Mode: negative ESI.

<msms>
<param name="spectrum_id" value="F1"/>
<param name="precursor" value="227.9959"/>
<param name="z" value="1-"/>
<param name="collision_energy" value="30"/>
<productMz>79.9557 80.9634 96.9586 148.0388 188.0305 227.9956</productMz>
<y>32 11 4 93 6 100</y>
<ion>"" "HO3S- (loss of C8H5NO2)" "" "C8H6NO2- (loss of SO3)" "" "C8H6NO5S- (precursor)"</ion>
</msms>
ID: C8H6NO5S-; most likely C8H7NO5S as [M-H]-. No structure assigned. (p = 0.99). It comes off at 138 s.
Possible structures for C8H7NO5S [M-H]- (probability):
(2-oxo-1,3-dihydroindol-5-yl) hydrogen sulfate, O=C1Cc2cc(OS(=O)(=O)O)ccc2N1 (24%)
(5-hydroxy-1H-indol-6-yl) hydrogen sulfate, O=S(=O)(O)Oc1cc2[nH]ccc2cc1O (6%)
5,6-dihydroxyindole-1-sulfonic acid, O=S(=O)(O)n1ccc2cc(O)c(O)cc21 (5%)
none of these (65%)

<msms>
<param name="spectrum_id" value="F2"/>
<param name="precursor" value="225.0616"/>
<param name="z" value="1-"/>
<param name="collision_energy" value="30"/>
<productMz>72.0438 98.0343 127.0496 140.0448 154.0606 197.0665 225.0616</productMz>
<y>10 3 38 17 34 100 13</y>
<ion>"C3H6NO- (loss of C5H3N3O3)" "" "C5H7N2O2- (loss of C3H2N2O2)" "C5H6N3O2- (loss of C3H3NO2)" "C6H8N3O2- (loss of C2HNO2)" "C7H9N4O3- (loss of CO)" "C8H9N4O4- (precursor)"</ion>
</msms>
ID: Ion formula C8H9N4O4-; adduct and structure open. Likely class: Organonitrogen compounds. (p = 1.00). It comes off at 142 s.

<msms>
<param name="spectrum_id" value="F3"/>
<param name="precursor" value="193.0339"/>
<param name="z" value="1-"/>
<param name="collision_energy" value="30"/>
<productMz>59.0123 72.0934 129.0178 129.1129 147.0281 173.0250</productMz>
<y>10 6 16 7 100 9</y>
<ion>"C2H3O2- (loss of C4H6O5)" "" "C5H5O4- (loss of CH2O2 + H2O)" "" "C5H7O5- (loss of CH2O2)" ""</ion>
</msms>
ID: Ion formula C6H9O7-; adduct and structure open. (p = 0.99). It comes off at 142 s.

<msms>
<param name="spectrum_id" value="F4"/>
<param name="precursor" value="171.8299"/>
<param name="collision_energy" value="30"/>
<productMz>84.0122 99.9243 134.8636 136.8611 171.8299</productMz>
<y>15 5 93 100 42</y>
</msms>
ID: No annotation. It comes off at 143 s.

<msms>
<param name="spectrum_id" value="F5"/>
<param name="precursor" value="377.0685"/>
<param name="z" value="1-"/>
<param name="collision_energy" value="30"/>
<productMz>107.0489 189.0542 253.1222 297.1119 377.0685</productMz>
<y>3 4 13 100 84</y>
<ion>"" "" "C17H17O2- (loss of CO5S)" "C18H17O4- (loss of SO3)" "C18H17O7S- (precursor)"</ion>
</msms>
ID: C18H17O7S-; most likely C18H18O7S as [M-H]-. No structure assigned. (p = 0.99). It comes off at 144 s.
Possible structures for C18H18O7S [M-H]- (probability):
Enterolactone 3''-sulfate, O=C1OCC(Cc2cccc(OS(=O)(=O)O)c2)C1Cc1cccc(O)c1 (22%)
Enterolactone 3'-sulfate, O=C1OCC(Cc2cccc(O)c2)C1Cc1cccc(OS(=O)(=O)O)c1 (22%)
none of these (56%)

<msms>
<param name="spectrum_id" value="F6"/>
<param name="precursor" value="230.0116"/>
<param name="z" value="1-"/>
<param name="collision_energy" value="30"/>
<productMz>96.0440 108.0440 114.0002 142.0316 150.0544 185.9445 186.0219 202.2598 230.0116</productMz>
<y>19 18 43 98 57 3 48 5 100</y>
<ion>"C5H6NO- (loss of C3H2O4S)" "C6H6NO- (loss of C2H2O4S)" "C4H4NOS- (loss of C4H4O4)" "C6H8NOS- (loss of C2O4)" "C8H8NO2- (loss of SO3)" "" "C7H8NO3S- (loss of CO2)" "" "C8H8NO5S- (precursor)"</ion>
</msms>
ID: C8H8NO5S-; most likely C8H9NO5S as [M-H]-. No structure assigned. (p = 1.00). It comes off at 174 s.
Possible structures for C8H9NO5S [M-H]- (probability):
Paracetamol sulfate, CC(=O)Nc1ccc(OS(=O)(=O)O)cc1 (30%)
O=C(O)C1CSC2(C(=O)O)CCC(=O)N12 (4%)
none of these (66%)

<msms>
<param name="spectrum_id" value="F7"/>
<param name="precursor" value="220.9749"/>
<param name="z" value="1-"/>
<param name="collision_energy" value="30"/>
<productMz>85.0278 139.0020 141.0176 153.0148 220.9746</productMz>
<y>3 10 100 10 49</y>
<ion>"" "" "C6H5O4- (loss of SO3)" "" "C6H5O7S- (precursor)"</ion>
</msms>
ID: C6H5O7S-; most likely C6H6O7S as [M-H]-. No structure assigned. (p = 0.97). It comes off at 174 s.
Possible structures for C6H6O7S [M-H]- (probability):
O=S(=O)(O)Oc1cc(O)c(O)c(O)c1 (in silico) (4%)
O=S(=O)(O)Oc1ccc(O)c(O)c1O (in silico) (4%)
(2,4,6-trihydroxyphenyl) hydrogen sulfate, O=S(=O)(O)Oc1c(O)cc(O)cc1O (in silico) (3%)
none of these (89%)

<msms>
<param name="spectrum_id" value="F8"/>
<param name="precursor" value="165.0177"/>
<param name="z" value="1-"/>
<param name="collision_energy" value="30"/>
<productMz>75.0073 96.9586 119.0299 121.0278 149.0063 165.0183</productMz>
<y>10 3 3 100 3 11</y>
<ion>"" "" "" "C7H5O2- (loss of CO2)" "" "C8H5O4- (precursor)"</ion>
</msms>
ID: C8H5O4-; most likely C8H6O4 as [M-H]-. No structure assigned. (p = 0.85). It comes off at 175 s.

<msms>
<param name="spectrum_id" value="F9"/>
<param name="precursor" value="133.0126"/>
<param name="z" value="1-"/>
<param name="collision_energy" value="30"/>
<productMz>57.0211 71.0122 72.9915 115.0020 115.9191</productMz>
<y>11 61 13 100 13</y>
<ion>"" "C3H3O2- (loss of CH2O3)" "C2HO3- (loss of C2H4O2)" "C4H3O4- (loss of H2O)" ""</ion>
</msms>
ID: Ion formula C4H5O5-; adduct and structure open. (p = 0.92). It comes off at 177 s.

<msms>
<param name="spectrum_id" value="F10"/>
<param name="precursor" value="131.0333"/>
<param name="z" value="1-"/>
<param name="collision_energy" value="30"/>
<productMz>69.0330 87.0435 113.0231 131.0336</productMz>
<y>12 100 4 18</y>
<ion>"C4H5O- (loss of CH2O3)" "C4H7O2- (loss of CO2)" "" "C5H7O4- (precursor)"</ion>
</msms>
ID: Ion formula C5H7O4-; adduct and structure open. (p = 1.00). It comes off at 178 s.

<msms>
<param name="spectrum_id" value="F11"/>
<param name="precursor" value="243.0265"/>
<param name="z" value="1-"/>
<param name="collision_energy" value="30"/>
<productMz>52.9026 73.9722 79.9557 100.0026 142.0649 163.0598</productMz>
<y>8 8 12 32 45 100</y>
<ion>"" "" "" "" "" "C6H11O5- (loss of CHClO2)"</ion>
</msms>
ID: Ion formula C7H12ClO7-; adduct and structure open. This ion alone may not settle the call. (p = 0.91). It comes off at 178 s.

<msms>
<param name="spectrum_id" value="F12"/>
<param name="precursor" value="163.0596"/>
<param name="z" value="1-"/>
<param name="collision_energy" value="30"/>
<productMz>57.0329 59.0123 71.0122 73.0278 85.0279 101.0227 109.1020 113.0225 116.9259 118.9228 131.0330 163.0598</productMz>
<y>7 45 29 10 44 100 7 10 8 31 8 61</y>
<ion>"C3H5O- (loss of C3H6O4)" "C2H3O2- (loss of C4H8O3)" "C3H3O2- (loss of C3H8O3)" "C3H5O2- (loss of C3H6O3)" "C4H5O2- (loss of C2H6O3)" "C4H5O3- (loss of C2H6O2)" "" "C5H5O3- (loss of CH6O2)" "" "" "C5H7O4- (loss of CH4O)" "C6H11O5- (precursor)"</ion>
</msms>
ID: Ion formula C6H11O5-; adduct and structure open. Likely class: Organooxygen compounds. (p = 1.00). It comes off at 180 s.

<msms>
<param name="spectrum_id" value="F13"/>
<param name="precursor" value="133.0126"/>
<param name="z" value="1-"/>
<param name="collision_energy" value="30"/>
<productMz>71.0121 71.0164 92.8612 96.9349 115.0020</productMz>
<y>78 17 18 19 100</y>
<ion>"C3H3O2- (loss of CH2O3)" "" "" "" "C4H3O4- (loss of H2O)"</ion>
</msms>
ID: Ion formula C4H5O5-; adduct and structure open. (p = 1.00). It comes off at 180 s.

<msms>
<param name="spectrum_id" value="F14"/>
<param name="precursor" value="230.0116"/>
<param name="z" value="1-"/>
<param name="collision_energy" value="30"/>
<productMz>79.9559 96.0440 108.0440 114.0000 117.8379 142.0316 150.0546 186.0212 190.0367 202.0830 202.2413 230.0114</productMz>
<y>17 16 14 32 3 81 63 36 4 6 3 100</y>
<ion>"" "C5H6NO- (loss of C3H2O4S)" "C6H6NO- (loss of C2H2O4S)" "C4H4NOS- (loss of C4H4O4)" "" "C6H8NOS- (loss of C2O4)" "C8H8NO2- (loss of SO3)" "C7H8NO3S- (loss of CO2)" "" "" "" "C8H8NO5S- (precursor)"</ion>
</msms>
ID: C8H8NO5S-; most likely C8H9NO5S as [M-H]-. No structure assigned. (p = 1.00). It comes off at 181 s.
Possible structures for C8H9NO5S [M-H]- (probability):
Paracetamol sulfate, CC(=O)Nc1ccc(OS(=O)(=O)O)cc1 (30%)
O=C(O)C1CSC2(C(=O)O)CCC(=O)N12 (4%)
none of these (66%)

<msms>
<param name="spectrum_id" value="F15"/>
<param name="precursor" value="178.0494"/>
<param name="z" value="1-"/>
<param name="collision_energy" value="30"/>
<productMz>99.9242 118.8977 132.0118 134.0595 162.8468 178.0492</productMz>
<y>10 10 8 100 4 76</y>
<ion>"" "" "" "C8H8NO- (loss of CO2)" "" "C9H8NO3- (precursor)"</ion>
</msms>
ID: C9H8NO3-; most likely C9H9NO3 as [M-H]-. No structure assigned. (p = 0.90). It comes off at 182 s.
Possible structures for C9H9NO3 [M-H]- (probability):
4-Acetamidobenzoic acid, CC(=O)Nc1ccc(C(=O)O)cc1 (14%)
Hippuric acid, O=C(O)CNC(=O)c1ccccc1 (6%)
none of these (80%)

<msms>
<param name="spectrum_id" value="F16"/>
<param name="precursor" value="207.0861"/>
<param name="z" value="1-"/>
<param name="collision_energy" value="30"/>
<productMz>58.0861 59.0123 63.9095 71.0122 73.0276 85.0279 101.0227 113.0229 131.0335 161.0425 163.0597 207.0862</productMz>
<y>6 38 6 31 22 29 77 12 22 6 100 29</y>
<ion>"" "C2H3O2- (loss of C6H12O4)" "" "C3H3O2- (loss of C5H12O4)" "C3H5O2- (loss of C5H10O4)" "C4H5O2- (loss of C4H10O4)" "C4H5O3- (loss of C4H10O3)" "C5H5O3- (loss of C3H10O3)" "C5H7O4- (loss of C3H8O2)" "C6H9O5- (loss of C2H6O)" "C6H11O5- (loss of C2H4O)" "C8H15O6- (precursor)"</ion>
</msms>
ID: C8H15O6-; most likely C8H16O6 as [M-H]-. No structure assigned. (p = 0.96). It comes off at 185 s.
Possible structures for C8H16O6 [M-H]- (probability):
6-ethenoxyhexane-1,2,3,4,5-pentol, C=COCC(O)C(O)C(O)C(O)CO (44%)
CC1OCC(O)C(C(O)C(O)CO)O1 (4%)
1-(1,3-dioxolan-2-yl)pentane-1,2,3,4-tetrol, CC(O)C(O)C(O)C(O)C1OCCO1 (3%)
none of these (49%)

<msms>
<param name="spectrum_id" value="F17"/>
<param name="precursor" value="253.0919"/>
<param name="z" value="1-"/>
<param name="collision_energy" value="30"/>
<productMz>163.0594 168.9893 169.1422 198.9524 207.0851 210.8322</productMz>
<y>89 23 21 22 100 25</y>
<ion>"C6H11O5- (loss of C3H6O3)" "" "" "" "C8H15O6- (loss of CH2O2)" ""</ion>
</msms>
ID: Ion formula C9H17O8-; adduct and structure open. (p = 0.99). It comes off at 185 s.

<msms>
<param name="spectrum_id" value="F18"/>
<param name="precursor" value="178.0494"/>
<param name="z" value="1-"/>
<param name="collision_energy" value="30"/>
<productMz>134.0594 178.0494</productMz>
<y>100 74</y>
<ion>"C8H8NO- (loss of CO2)" "C9H8NO3- (precursor)"</ion>
</msms>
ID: C9H8NO3-; most likely C9H9NO3 as [M-H]-. No structure assigned. (p = 0.90). It comes off at 185 s.
Possible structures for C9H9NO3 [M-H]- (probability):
4-Acetamidobenzoic acid, CC(=O)Nc1ccc(C(=O)O)cc1 (14%)
Hippuric acid, O=C(O)CNC(=O)c1ccccc1 (6%)
none of these (80%)

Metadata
Organism or sample type: Homo sapiens
Acquired on: Thermo Q Exactive Plus Orbitrap
Study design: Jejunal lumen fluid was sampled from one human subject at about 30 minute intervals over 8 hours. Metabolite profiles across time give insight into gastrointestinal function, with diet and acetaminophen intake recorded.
Material: jejunum lumen supernatant
Method: HILIC, negative mode
Time: time point 7
This injection: factor: Time point 7
Data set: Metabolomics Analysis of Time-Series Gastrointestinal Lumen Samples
